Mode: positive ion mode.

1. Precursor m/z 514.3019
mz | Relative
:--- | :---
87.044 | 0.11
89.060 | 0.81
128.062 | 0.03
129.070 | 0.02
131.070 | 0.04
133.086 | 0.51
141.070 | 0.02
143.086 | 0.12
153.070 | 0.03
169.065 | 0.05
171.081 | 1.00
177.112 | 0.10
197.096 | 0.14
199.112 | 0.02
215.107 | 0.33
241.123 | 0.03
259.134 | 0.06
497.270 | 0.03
C26H44NO9+; most likely C26H40O9 as [M+NH4]+. No structure assigned. Likely class: Naphthalenes. Confidence 0.99. It comes off at 247 s.
Peaks:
  259.134 C16H19O3+
  215.107 C14H15O2+
  197.096 C14H13O+
  177.112 C8H17O4+
  171.081 C12H11O+
  169.065 C12H9O+
  143.086 C11H11+
  133.086 C6H13O3+
  89.060 C4H9O2+
  87.044 C4H7O2+

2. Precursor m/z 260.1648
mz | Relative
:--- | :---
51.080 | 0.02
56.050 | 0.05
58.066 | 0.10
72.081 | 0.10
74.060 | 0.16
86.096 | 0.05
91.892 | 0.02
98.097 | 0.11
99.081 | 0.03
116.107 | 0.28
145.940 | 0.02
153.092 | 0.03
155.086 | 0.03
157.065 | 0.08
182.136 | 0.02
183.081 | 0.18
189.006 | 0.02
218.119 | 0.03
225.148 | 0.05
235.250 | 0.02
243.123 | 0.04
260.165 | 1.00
C16H22NO2+; most likely C16H21NO2 as [M+H]+. No structure assigned. Likely class: Naphthalenes. Confidence 0.98. It comes off at 196 s.
Peaks:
  260.165 C16H22NO2+ (precursor)
  183.081 C13H11O+ (loss of C3H11NO)
  157.065 C11H9O+ (loss of C5H13NO)
  155.086 C12H11+ (loss of C4H11NO2)
  116.107 C6H14NO+ (loss of C10H8O)
  99.081 C6H11O+ (loss of C10H11NO)
  98.097 C6H12N+ (loss of C10H10O2)
  86.096 C5H12N+ (loss of C11H10O2)
  74.060 C3H8NO+ (loss of C13H14O)
  72.081 C4H10N+ (loss of C12H12O2)
  58.066 C3H8N+
  56.050 C3H6N+

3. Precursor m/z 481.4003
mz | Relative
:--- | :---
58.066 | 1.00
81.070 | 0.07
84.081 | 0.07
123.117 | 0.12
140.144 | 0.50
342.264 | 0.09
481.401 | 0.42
Bis(2,2,6,6-tetramethyl-4-piperidyl)sebacate, C28H52N2O4, [M+H]+, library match (level 2). SMILES C1C(OC(=O)CCCCCCCCC(=O)OC2CC(C)(C)NC(C)(C)C2)CC(C)(C)NC1(C)C. Compound class: Lipids and lipid-like molecules > Fatty Acyls. It comes off at 199 s.
Peaks:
  481.401 C28H53N2O4+ (precursor)
  342.264 C19H36NO4+ (*OC(=O)CCCCCCCCC(=O)OC1CC(C)(C)NC(C)(C)C1)
  140.144 C9H18N+ (*C1CC(C)(C)NC(C)(C)C1)
  123.117 C9H15+
  84.081 C5H10N+ tetrahydropyridinium (piperidine type)
  81.070 C6H9+
  58.066 C3H8N+

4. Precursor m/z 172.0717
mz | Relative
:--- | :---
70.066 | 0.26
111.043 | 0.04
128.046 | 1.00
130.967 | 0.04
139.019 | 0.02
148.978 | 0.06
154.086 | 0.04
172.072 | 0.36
C6H9N3O3, seen as [M+H]+; assigned to Metronidazole, Cc1ncc([N+](=O)[O-])n1CCO. Likely class: Azoles. Confidence 0.94. It comes off at 36 s.
Possible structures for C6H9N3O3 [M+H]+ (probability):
  Metronidazole, Cc1ncc([N+](=O)[O-])n1CCO, p=94%
  something else, p=6%
Peaks:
  172.072 C6H10N3O3+ (precursor)
  128.046 C4H6N3O2+ (loss of C2H4O)
  70.066 C4H8N+ (loss of C2H2N2O3)

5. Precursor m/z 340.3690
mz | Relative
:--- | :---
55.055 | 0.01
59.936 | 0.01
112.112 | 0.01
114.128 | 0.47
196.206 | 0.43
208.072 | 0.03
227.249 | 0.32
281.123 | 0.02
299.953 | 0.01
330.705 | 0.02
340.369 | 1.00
Ion formula C21H46N3+; adduct and structure open. Confidence 0.99. It comes off at 24 s.
Possible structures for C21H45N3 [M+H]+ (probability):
  CN1C(C)(C)C(C)(C)N(C)C(C)(C)C(C)(C)N(C)C(C)(C)C1(C)C, p=27%
  something else, p=73%
Peaks:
  340.369 C21H46N3+ (precursor)
  227.249 C14H31N2+ (loss of C7H15N)
  196.206 C13H26N+ (loss of C8H20N2)
  114.128 C7H16N+

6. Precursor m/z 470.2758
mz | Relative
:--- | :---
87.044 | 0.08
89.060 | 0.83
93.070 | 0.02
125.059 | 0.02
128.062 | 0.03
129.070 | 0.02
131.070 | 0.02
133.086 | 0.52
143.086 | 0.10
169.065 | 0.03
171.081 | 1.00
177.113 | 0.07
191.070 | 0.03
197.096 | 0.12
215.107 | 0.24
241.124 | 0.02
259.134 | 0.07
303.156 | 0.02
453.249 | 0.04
C24H40NO8+; most likely C24H36O8 as [M+NH4]+. No structure assigned. Confidence 0.99. It comes off at 246 s.
Possible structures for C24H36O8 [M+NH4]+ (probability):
  OCCOCCOCCOCCOCCOCCOCCOc1cccc2ccccc12 (in silico), p=9%
  OCCOCCOCCOCCOCCOCCOCCOc1ccc2ccccc2c1 (in silico), p=3%
  something else, p=88%
Peaks:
  453.249 C24H37O8+ (loss of NH3)
  215.107 C14H15O2+
  197.096 C14H13O+
  177.113 C8H17O4+
  171.081 C12H11O+
  143.086 C11H11+
  133.086 C6H13O3+
  89.060 C4H9O2+
  87.044 C4H7O2+

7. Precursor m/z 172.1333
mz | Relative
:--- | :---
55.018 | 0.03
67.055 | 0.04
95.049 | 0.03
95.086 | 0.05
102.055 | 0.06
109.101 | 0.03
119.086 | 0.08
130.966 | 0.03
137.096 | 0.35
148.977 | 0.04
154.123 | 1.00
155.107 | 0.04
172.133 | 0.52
[M+H]+ of gabapentin (C9H17NO2); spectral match. O=C(O)CC1(CN)CCCCC1. Compound class: Organic acids and derivatives / Carboxylic acids and derivatives. It comes off at 63 s.
Peaks:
  172.133 C9H18NO2+ (precursor)
  155.107 C9H15O2+ (loss of NH3)
  154.123 C9H16NO+ (loss of H2O)
  137.096 C9H13O+ (loss of H2O + NH3)
  119.086 C9H11+ (loss of 2 H2O + NH3)
  109.101 C8H13+ (loss of CH5NO2)
  95.086 C7H11+ (loss of C2H7NO2)
  67.055 C5H7+ (loss of C4H11NO2)
  55.018 C3H3O+ (loss of C6H15NO)

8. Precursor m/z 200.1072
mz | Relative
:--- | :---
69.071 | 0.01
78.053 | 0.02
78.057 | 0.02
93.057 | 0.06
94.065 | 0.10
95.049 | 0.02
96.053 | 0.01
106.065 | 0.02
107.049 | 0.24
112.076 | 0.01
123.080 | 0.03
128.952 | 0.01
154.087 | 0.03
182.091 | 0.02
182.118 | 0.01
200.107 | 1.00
C13H14NO+; most likely C13H13NO as [M+H]+. No structure assigned. Confidence 0.95. It comes off at 64 s.
Peaks:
  200.107 C13H14NO+ (precursor)
  123.080 C8H11O+ (loss of C5H3N)
  112.076 C6H10NO+ (loss of C7H4)
  107.049 C7H7O+ (loss of C6H7N)
  106.065 C7H8N+ (loss of C6H6O)
  95.049 C6H7O+ (loss of C7H7N)
  94.065 C6H8N+ (loss of C7H6O)
  93.057 C6H7N+•
  69.071 C5H9+ (loss of C8H5NO)

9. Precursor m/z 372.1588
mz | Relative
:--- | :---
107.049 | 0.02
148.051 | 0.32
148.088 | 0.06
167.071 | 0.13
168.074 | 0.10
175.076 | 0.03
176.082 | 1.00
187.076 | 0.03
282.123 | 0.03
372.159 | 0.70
C19H22ClN5O, seen as [M+H]+; assigned to Trazodone, O=c1n(CCCN2CCN(c3cccc(Cl)c3)CC2)nc2ccccn12. Likely class: Diazinanes. Confidence 0.95. It comes off at 192 s.
Possible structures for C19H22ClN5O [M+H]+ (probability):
  Trazodone, O=c1n(CCCN2CCN(c3cccc(Cl)c3)CC2)nc2ccccn12, p=95%
  something else, p=5%
Peaks:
  372.159 C19H23ClN5O+ (precursor)
  176.082 C9H10N3O+ (*CCCn1nc2ccccn2c1=O)
  167.071 C4H12ClN4O+
  148.088 C8H10N3+
  148.051 C7H6N3O+ (*Cn1nc2ccccn2c1=O)

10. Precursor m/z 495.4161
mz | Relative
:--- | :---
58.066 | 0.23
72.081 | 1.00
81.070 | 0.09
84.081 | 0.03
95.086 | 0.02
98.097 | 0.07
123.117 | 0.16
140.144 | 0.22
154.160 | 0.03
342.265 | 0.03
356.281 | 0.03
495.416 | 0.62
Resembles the [M+H]+ spectrum of Bis(2,2,6,6-tetramethyl-4-piperidyl)sebacate (CC1(C)CC(OC(=O)CCCCCCCCC(=O)OC2CC(C)(C)NC(C)(C)C2)CC(C)(C)N1, m/z 481.4000); the precursor differs by +CH2. (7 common, 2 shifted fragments) That gives C29H54N2O4 ([M+H]+). Suggests one more CH2 (methylated form or homolog). The formula is firmer than the structure. It comes off at 199 s.
Peaks:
  495.416 C29H55N2O4+ (precursor)
  356.281 C20H38NO4+ (loss of C9H17N)
  342.265 C19H36NO4+ (loss of C10H19N)
  154.160 C10H20N+
  140.144 C9H18N+
  123.117 C9H15+
  98.097 C6H12N+
  95.086 C7H11+
  84.081 C5H10N+
  81.070 C6H9+
  72.081 C4H10N+
  58.066 C3H8N+

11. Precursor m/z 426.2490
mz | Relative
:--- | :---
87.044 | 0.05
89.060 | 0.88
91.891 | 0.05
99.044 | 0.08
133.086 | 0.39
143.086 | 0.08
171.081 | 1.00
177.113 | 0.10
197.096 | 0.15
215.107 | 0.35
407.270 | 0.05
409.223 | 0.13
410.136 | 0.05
C22H36NO7+; most likely C22H32O7 as [M+NH4]+. No structure assigned. Likely class: Naphthalenes. Confidence 0.99. It comes off at 245 s.
Possible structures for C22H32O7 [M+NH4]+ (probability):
  OCCOCCOCCOCCOCCOCCOc1ccc2ccccc2c1, p=19%
  something else, p=81%
Peaks:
  409.223 C22H33O7+ (loss of NH3)
  215.107 C14H15O2+
  197.096 C14H13O+
  177.113 C8H17O4+
  171.081 C12H11O+
  143.086 C11H11+
  133.086 C6H13O3+
  99.044 C5H7O2+
  89.060 C4H9O2+
  87.044 C4H7O2+

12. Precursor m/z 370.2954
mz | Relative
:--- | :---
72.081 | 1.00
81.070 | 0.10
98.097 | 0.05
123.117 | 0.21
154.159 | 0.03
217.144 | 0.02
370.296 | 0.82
Neutral formula C21H39NO4 ([M+H]+); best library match Methyl 1,2,2,6,6-pentamethyl-4-piperidinyl sebacate, SMILES COC(=O)CCCCCCCCC(=O)OC1CC(C)(C)N(C)C(C)(C)C1. It comes off at 235 s.
Peaks:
  370.296 C21H40NO4+ (precursor)
  154.159 C10H20N+ (*C1CC(C)(C)N(C)C(C)(C)C1)
  123.117 C9H15+
  98.097 C6H12N+
  81.070 C6H9+
  72.081 C4H10N+

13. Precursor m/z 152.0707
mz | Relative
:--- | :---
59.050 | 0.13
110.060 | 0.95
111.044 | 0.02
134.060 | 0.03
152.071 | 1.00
Ion formula C8H10NO2+; adduct and structure open. Confidence 1.00. It comes off at 36 s.
Peaks:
  152.071 C8H10NO2+ (precursor)
  110.060 C6H8NO+ (loss of C2H2O)
  59.050 C3H7O+ (loss of C5H3NO)

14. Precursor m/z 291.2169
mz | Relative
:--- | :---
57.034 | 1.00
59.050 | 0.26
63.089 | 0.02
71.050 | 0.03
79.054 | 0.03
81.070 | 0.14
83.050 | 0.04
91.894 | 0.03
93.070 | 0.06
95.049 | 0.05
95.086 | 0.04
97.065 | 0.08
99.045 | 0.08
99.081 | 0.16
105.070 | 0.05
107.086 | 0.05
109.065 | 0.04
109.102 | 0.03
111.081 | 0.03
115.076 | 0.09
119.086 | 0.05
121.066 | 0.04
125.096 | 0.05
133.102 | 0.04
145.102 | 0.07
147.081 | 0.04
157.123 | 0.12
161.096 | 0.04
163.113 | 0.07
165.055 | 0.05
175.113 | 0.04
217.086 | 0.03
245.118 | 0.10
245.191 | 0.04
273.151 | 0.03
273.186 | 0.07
Ion formula C15H31O5+; adduct and structure open. Possibly formed in the source. Confidence 0.99. It comes off at 226 s.
Peaks:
  157.123 C9H17O2+ (loss of C6H14O3)
  145.102 C11H13+ (loss of C4H18O5)
  133.102 C10H13+ (loss of C5H18O5)
  125.096 C8H13O+ (loss of C7H18O4)
  119.086 C9H11+ (loss of C6H20O5)
  115.076 C6H11O2+ (loss of C9H20O3)
  109.065 C7H9O+ (loss of C8H22O4)
  107.086 C8H11+ (loss of C7H20O5)
  105.070 C8H9+ (loss of C7H22O5)
  99.081 C6H11O+ (loss of C9H20O4)
  99.045 C5H7O2+ (loss of C10H24O3)
  97.065 C6H9O+ (loss of C9H22O4)
  95.049 C6H7O+ (loss of C9H24O4)
  93.070 C7H9+ (loss of C8H22O5)
  81.070 C6H9+
  59.050 C3H7O+
  57.034 C3H5O+

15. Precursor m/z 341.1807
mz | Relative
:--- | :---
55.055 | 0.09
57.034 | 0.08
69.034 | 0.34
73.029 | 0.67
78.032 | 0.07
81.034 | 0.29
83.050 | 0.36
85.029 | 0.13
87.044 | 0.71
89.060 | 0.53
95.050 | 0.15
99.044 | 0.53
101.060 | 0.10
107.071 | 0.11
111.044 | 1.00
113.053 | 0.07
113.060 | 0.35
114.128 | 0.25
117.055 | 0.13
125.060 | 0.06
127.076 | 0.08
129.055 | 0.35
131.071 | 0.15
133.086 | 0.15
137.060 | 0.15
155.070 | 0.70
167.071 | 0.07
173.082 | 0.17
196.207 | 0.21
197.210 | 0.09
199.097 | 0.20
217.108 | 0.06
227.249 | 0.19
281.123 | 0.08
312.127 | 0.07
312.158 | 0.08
C14H29O9+; most likely C14H28O9 as [M+H]+. No structure assigned. Confidence 0.92. It comes off at 30 s.
Peaks:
  281.123 C11H21O8+ (loss of C3H8O)
  173.082 C8H13O4+ (loss of C6H16O5)
  167.071 C9H11O3+ (loss of C5H18O6)
  155.070 C8H11O3+ (loss of C6H18O6)
  137.060 C8H9O2+
  133.086 C6H13O3+
  131.071 C6H11O3+
  129.055 C6H9O3+
  127.076 C7H11O2+
  125.060 C7H9O2+
  117.055 C5H9O3+
  113.060 C6H9O2+
  111.044 C6H7O2+
  107.071 C4H11O3+
  101.060 C5H9O2+
  99.044 C5H7O2+
  95.050 C6H7O+
  89.060 C4H9O2+
  87.044 C4H7O2+
  85.029 C4H5O2+
  83.050 C5H7O+
  81.034 C5H5O+
  73.029 C3H5O2+
  69.034 C4H5O+
  57.034 C3H5O+
  55.055 C4H7+

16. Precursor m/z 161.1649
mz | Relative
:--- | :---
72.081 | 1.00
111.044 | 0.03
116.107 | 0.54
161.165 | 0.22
C8H21N2O+; most likely C8H20N2O as [M+H]+. No structure assigned. Likely class: Organonitrogen compounds. Confidence 0.99. It comes off at 45 s.
Possible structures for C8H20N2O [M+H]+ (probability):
  2-[2-(dimethylamino)ethoxy]-N,N-dimethylethanamine, CN(C)CCOCCN(C)C, p=60%
  something else, p=40%
Peaks:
  161.165 C8H21N2O+ (precursor)
  116.107 C6H14NO+ (loss of C2H7N)
  72.081 C4H10N+ (loss of C4H11NO)

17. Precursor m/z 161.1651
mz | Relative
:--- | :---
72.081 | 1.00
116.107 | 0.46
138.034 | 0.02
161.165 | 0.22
C8H21N2O+; most likely C8H20N2O as [M+H]+. No structure assigned. Likely class: Organonitrogen compounds. Confidence 0.99. It comes off at 65 s.
Possible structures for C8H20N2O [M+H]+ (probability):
  2-[2-(dimethylamino)ethoxy]-N,N-dimethylethanamine, CN(C)CCOCCN(C)C, p=60%
  something else, p=40%
Peaks:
  161.165 C8H21N2O+ (precursor)
  116.107 C6H14NO+ (loss of C2H7N)
  72.081 C4H10N+ (loss of C4H11NO)

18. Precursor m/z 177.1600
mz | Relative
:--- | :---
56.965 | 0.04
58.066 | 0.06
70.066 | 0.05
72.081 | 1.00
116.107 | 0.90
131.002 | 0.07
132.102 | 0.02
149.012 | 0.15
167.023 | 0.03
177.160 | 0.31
C8H21N2O2+; most likely C8H20N2O2 as [M+H]+. No structure assigned. Likely class: Organonitrogen compounds. Confidence 0.98. It comes off at 15 s.
Peaks:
  177.160 C8H21N2O2+ (precursor)
  116.107 C6H14NO+ (loss of C2H7NO)
  72.081 C4H10N+ (loss of C4H11NO2)
  70.066 C4H8N+ (loss of C4H13NO2)
  58.066 C3H8N+ (loss of C5H13NO2)

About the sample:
Organism or sample type: Homo sapiens
Acquired on: Q Exactive
Material: skin swab
Project: Pharm vs Control Skin study
Tags: Skin, Metabolomics, Drugs
